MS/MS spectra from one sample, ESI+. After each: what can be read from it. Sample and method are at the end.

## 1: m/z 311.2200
67.0546	266	C5H7+
71.0858	551	C5H11+
81.0701	355	C6H9+
83.0857	324	C6H11+
95.0493	293	C6H7O+
95.0855	246	C7H11+
99.0803	272	C6H11O+
109.1012	361	C8H13+
139.1118	449	C9H15O+
151.1117	225	C10H15O+
163.1119	416	C11H15O+
195.1381	219	C12H19O2+
275.2000	291	C18H27O2+ loss of 2 H2O
293.2109	999	C18H29O3+ loss of H2O
Interpretation: The ion is C18H31O4+. (p = 1.00). Elutes at 280 s.

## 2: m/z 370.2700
67.0546	619	C5H7+
71.0858	777	C5H11+
79.0544	426	C6H7+
81.0701	713	C6H9+
93.0699	564	C7H9+
95.0856	495	C7H11+
97.1012	365	C7H13+
99.0805	669	C6H11O+
107.0856	391	C8H11+
109.1013	464	C8H13+
125.0962	383	C8H13O+
151.1117	999	C10H15O+
277.2154	643	C18H29O2+ loss of CH7N3O2
278.2194	404
Interpretation: C19H36N3O4+ fits the precursor and fragments; [M+H]+ of C19H35N3O4. Structure not assigned. Elutes at 297 s.

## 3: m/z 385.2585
55.0549	428	C4H7+
67.0546	548	C5H7+
79.0543	482	C6H7+
81.0702	494	C6H9+
93.0699	455	C7H9+
95.0856	692	C7H11+
97.1016	383	C7H13+
107.0859	421	C8H11+
109.1011	631	C8H13+
121.1012	679	C9H13+
125.0966	435
139.1123	412
293.2104	507	C18H29O3+ loss of C3H8O3
385.2582	999	C21H37O6+ (precursor)
Interpretation: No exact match. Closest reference: MG 18:3 ([M+H]+ 353.2686), shifted by +31.9898 (+O2). That gives C21H36O6 ([M+H]+). The link is tentative. Elutes at 292 s.

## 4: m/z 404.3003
71.0859	622	C5H11+
81.0701	247	C6H9+
97.1012	665	C7H13+
99.0806	615	C6H11O+
107.0857	212	C8H11+
125.0961	956	C8H13O+
140.1431	519	C9H18N+
173.1176	692	C9H17O3+
189.1124	619	C9H17O4+
227.1282	665
229.1437	610	C12H21O4+
245.1384	436	C12H21O5+
286.2019	999	C15H28NO4+
386.2917	254	C21H40NO5+ loss of H2O
Interpretation: Tentative composition C21H42NO6+. (p = 0.75). Elutes at 307 s.

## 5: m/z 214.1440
84.9596	106
86.0965	89	C5H12N+
96.0807	52	C6H10N+
100.0757	80	C5H10NO+
110.0964	73	C7H12N+
126.1280	289	C8H16N+ loss of C3H4O3
141.0007	84
150.1283	68	C10H16N+ loss of CH2O2 + H2O
158.9278	85
168.1384	999	C10H18NO+ loss of CH2O2
172.1335	217	C9H18NO2+ loss of C2H2O
176.9392	98
183.9116	69
214.1436	601	C11H20NO3+ (precursor)
Interpretation: C11H20NO3+; most likely C11H19NO3 as [M+H]+. No structure assigned. Likely class: Carboxylic acids and derivatives. (p = 0.83). Elutes at 231 s.
Ranked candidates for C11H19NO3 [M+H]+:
  4-methyl-2-[[(Z)-4-oxopent-2-en-2-yl]amino]pentanoic acid, CC(=O)C=C(C)NC(CC(C)C)C(=O)O (0.18)
  CCC(C)C(NC(C)=CC(C)=O)C(=O)O (in silico) (0.03)
  none of these (0.79)

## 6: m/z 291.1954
67.0546	269	C5H7+
79.0545	234	C6H7+
81.0701	329	C6H9+
93.0699	492	C7H9+
95.0856	305	C7H11+
107.0492	275	C7H7O+
107.0856	347	C8H11+
111.0804	219	C7H11O+
119.0856	301	C9H11+
121.1012	309	C9H13+
135.1169	321	C10H15+
147.1170	208	C11H15+
245.1899	219
291.1957	999	C18H27O3+ (precursor)
Interpretation: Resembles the [M+H]+ spectrum of FA 18:4 (m/z 277.2162); the precursor differs by +O -H2. That gives C18H26O3 ([M+H]+). Treat the relationship as a lead only. Elutes at 308 s.

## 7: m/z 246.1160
58.9957	98	C2H3S+
76.0221	85	C2H6NS+
86.0604	89	C4H8NO+
86.0967	385	C5H12N+
97.1017	210	C7H13+
105.0009	91	C3H5O2S+
124.1124	199	C8H14N+
142.1227	662	C8H16NO+
154.1228	999	C9H16NO+ loss of C2H4O2S
173.0277	198	C7H9O3S+ loss of C4H11N
200.1108	198	C10H18NOS+ loss of CH2O2
218.1223	268
228.1056	697	C11H18NO2S+ loss of H2O
246.1161	819	C11H20NO3S+ (precursor)
Interpretation: The ion is C11H20NO3S+. Likely class: Carboxylic acids and derivatives. (p = 0.98). Elutes at 228 s.

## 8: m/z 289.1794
67.0547	71	C5H7+
79.0542	79	C6H7+
81.0703	85	C6H9+
83.0857	62	C6H11+
91.0543	72	C7H7+
105.0699	75	C8H9+
107.0856	60	C8H11+
109.0651	59	C7H9O+
119.0854	91	C9H11+
159.0807	193	C11H11O+
161.0967	71	C11H13O+
237.9074	67
271.1693	118	C18H23O2+ loss of H2O
289.1800	999	C18H25O3+ (precursor)
Interpretation: The ion is C18H25O3+. (p = 0.99). Elutes at 277 s.

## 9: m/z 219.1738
79.0545	263	C6H7+
81.0702	118	C6H9+
91.0544	131	C7H7+
93.0700	364	C7H9+
95.0856	96	C7H11+
107.0858	298	C8H11+
119.0860	140	C9H11+
121.1011	499	C9H13+ loss of C6H10O
131.0856	114	C10H11+ loss of C5H12O
145.1011	114	C11H13+ loss of C4H10O
159.1174	256	C12H15+ loss of C3H8O
176.0959	291
201.1643	293	C15H21+ loss of H2O
219.1742	999	C15H23O+ (precursor)
Interpretation: The ion is C15H23O+. (p = 0.99). Elutes at 296 s.

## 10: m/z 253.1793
55.0547	197	C4H7+
57.0340	258	C3H5O+
67.0547	314	C5H7+
69.0703	234	C5H9+
79.0545	174	C6H7+
81.0701	805	C6H9+
91.0542	206	C7H7+
93.0701	357	C7H9+
95.0855	999	C7H11+
119.0855	340	C9H11+
133.1014	165	C10H13+
161.1327	184	C12H17+ loss of C3H8O3
208.1698	289
253.1806	629	C15H25O3+ (precursor)
Interpretation: The ion is C15H25O3+. (p = 1.00). Elutes at 308 s.

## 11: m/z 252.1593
55.0184	138	C3H3O+
55.0547	21	C4H7+
83.0859	22	C6H11+
93.0700	17	C7H9+
96.0806	73	C6H10N+
111.0805	294	C7H11O+
124.0758	16	C7H10NO+
136.0758	22	C8H10NO+
142.0861	82	C7H12NO2+
188.1432	19	C13H18N+ loss of CH2O2 + H2O
206.1540	189	C13H20NO+ loss of CH2O2
228.9512	17
234.1487	118	C14H20NO2+ loss of H2O
252.1595	999	C14H22NO3+ (precursor)
Interpretation: C14H22NO3+; most likely C14H21NO3 as [M+H]+. No structure assigned. (p = 0.82). Elutes at 255 s.

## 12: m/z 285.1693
55.9348	240
81.0337	915	C5H5O+
83.0857	427	C6H11+
85.0284	419	C4H5O2+
91.0544	288	C7H7+
95.0491	305	C6H7O+
119.0858	263	C9H11+
147.1168	312	C11H15+
175.1124	237	C12H15O+
193.1224	999	C12H17O2+ loss of C3H8O3
211.1328	709	C12H19O3+ loss of C3H6O2
244.0389	524
262.0498	291
285.1684	396	C15H25O5+ (precursor)
Interpretation: The ion is C15H25O5+. (p = 1.00). Elutes at 264 s.
Ranked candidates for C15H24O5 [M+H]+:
  O=C(CCCCCCCc1ccco1)OCC(O)CO (in silico) (0.11)
  CCC=CCC1C(=O)CCC1CC(=O)OCC(O)CO (0.10)
  none of these (0.79)

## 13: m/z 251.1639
57.0340	168	C3H5O+
67.0546	514	C5H7+
79.0545	284	C6H7+
81.0701	596	C6H9+
91.0544	319	C7H7+
93.0700	559	C7H9+
95.0856	311	C7H11+
107.0857	210	C8H11+
117.0697	169	C9H9+
131.0859	347	C10H11+
135.1171	176	C10H15+
149.1328	237	C11H17+
159.1169	505	C12H15+ loss of C3H8O3
251.1642	999	C15H23O3+ (precursor)
Interpretation: The ion is C15H23O3+. (p = 1.00). Elutes at 314 s.

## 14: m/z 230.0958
60.0812	300	C3H10N+ protonated trimethylamine
67.0547	94
69.0576	27
71.0859	35
86.0061	41	C3H4NS+
109.1014	134
127.0325	999	C5H7N2S+
132.0113	35
171.0221	27	C6H7N2O2S+ (*C(Cc1c[nH]c(=S)[nH]1)C(=O)O)
173.1175	31
186.1059	397	C8H16N3S+ loss of CO2
189.9617	41
207.9729	98
230.0963	146	C9H16N3O2S+ (precursor)
Interpretation: Putatively Ergothioneine (C9H16N3O2S, [M]+): C[N+](C)(C)C(Cc1c[nH]c(=S)[nH]1)C(=O)O Isomers are not excluded. Belongs to Organic acids and derivatives / Carboxylic acids and derivatives. Elutes at 243 s.

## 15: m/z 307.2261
67.0545	83	C5H7+
69.0703	66	C5H9+
79.0543	74	C6H7+
81.0702	157	C6H9+
93.0700	107	C7H9+
95.0493	105	C6H7O+
95.0858	119	C7H11+
97.0648	82	C6H9O+
107.0856	65	C8H11+
123.0806	148	C8H11O+
151.1117	178	C10H15O+
275.2007	118	C18H27O2+ loss of CH4O
289.1800	79
307.2263	999	C19H31O3+ (precursor)
Interpretation: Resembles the [M+H-H2O]+ spectrum of FA 18:3;O2 (m/z 293.2111); the precursor differs by +CH2. That gives C19H31O3+. Most simply one more CH2 (methylated form or homolog), position undetermined. The formula is firmer than the structure. Elutes at 291 s.

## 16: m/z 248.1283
100.0757	57	C5H10NO+
103.0541	176	C8H7+
107.0490	41	C7H7O+
110.0602	170	C6H8NO+
120.0809	229	C8H10N+
121.0648	38
131.0492	171	C9H7O+
144.0809	239	C10H10N+
160.1122	999	C11H14N+ loss of C3H4O3
184.1121	182	C13H14N+ loss of CH2O2 + H2O
202.1225	997	C13H16NO+ loss of CH2O2
203.1261	43
206.1176	568	C12H16NO2+ loss of C2H2O
248.1287	863	C14H18NO3+ (precursor)
Interpretation: C14H18NO3+; most likely C14H17NO3 as [M+H]+. No structure assigned. Likely class: Carboxylic acids and derivatives. (p = 0.99). Elutes at 241 s.
Ranked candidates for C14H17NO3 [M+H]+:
  2-(4-oxopent-2-en-2-ylamino)-3-phenylpropanoic acid, CC(=O)C=C(C)NC(Cc1ccccc1)C(=O)O (0.44)
  none of these (0.56)

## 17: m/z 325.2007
57.0340	538	C3H5O+
67.0546	645	C5H7+
81.0700	533	C6H9+
93.0700	446	C7H9+
95.0855	755	C7H11+
97.0648	551	C6H9O+
109.1012	740	C8H13+
123.0803	540	C8H11O+
139.1116	509	C9H15O+
155.1067	787	C9H15O2+
159.0806	447	C11H11O+
233.1538	464	C15H21O2+ loss of C3H8O3
271.1689	511	C18H23O2+ loss of 3 H2O
289.1793	999	C18H25O3+ loss of 2 H2O
Interpretation: The ion is C18H29O5+. (p = 0.91). Elutes at 293 s.

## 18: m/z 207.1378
79.0545	281	C6H7+
81.0703	149	C6H9+
84.9598	270
91.0542	221	C7H7+
93.0699	673	C7H9+
105.0701	166	C8H9+
115.9642	928
119.0860	130	C9H11+ loss of C4H8O2
133.9745	233
145.1018	120	C11H13+ loss of C2H6O2
147.1169	999	C11H15+ loss of C2H4O2
171.1167	278	C13H15+ loss of 2 H2O
189.1273	211	C13H17O+ loss of H2O
207.1377	369	C13H19O2+ (precursor)
Interpretation: The ion is C13H19O2+. (p = 1.00). Elutes at 293 s.

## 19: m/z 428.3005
67.0547	139	C5H7+
71.0856	129	C5H11+
81.0700	91	C6H9+
125.0963	131	C8H13O+
161.1323	87	C12H17+
259.2058	320
276.2322	694	C18H30NO+
277.2151	199
294.2426	159	C18H32NO2+
318.2427	160	C20H32NO2+
351.2523	78	C21H35O4+ loss of C2H7NO2
368.2797	999	C21H38NO4+ loss of C2H4O2
369.2834	139
410.2903	604	C23H40NO5+ loss of H2O
Interpretation: The ion is C23H42NO6+. (p = 0.99). Elutes at 291 s.

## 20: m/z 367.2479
71.0859	401
79.0544	171	C6H7+
81.0701	216	C6H9+
93.0700	181	C7H9+
95.0491	180	C6H7O+
95.0855	185	C7H11+
99.0804	406
109.1012	142	C8H13+
133.1009	179	C10H13+
151.1118	770	C10H15O+
177.1274	592	C12H17O+
275.2004	999	C18H27O2+ loss of C3H8O3
293.2108	207	C18H29O3+ loss of C3H6O2
367.2487	397	C21H35O5+ (precursor)
Interpretation: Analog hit: FA 18:2;O3 | [M+H-H2O]+ | delta +56.0262 | +C3H4O. That gives C21H35O5+. Treat the relationship as a lead only. Elutes at 266 s.

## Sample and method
Organism: Mus musculus
Instrument: Q Exactive
Study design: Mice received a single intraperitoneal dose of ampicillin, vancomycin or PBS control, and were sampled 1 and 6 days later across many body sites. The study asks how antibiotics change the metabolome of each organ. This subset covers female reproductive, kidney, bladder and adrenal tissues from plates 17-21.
Sample: method: C18 reverse phase, positive ESI, Q Exactive; sex: female; extract: methanol-water (1:1); material: kidney
Dataset: ABX 3D Mouse Plates 17-21
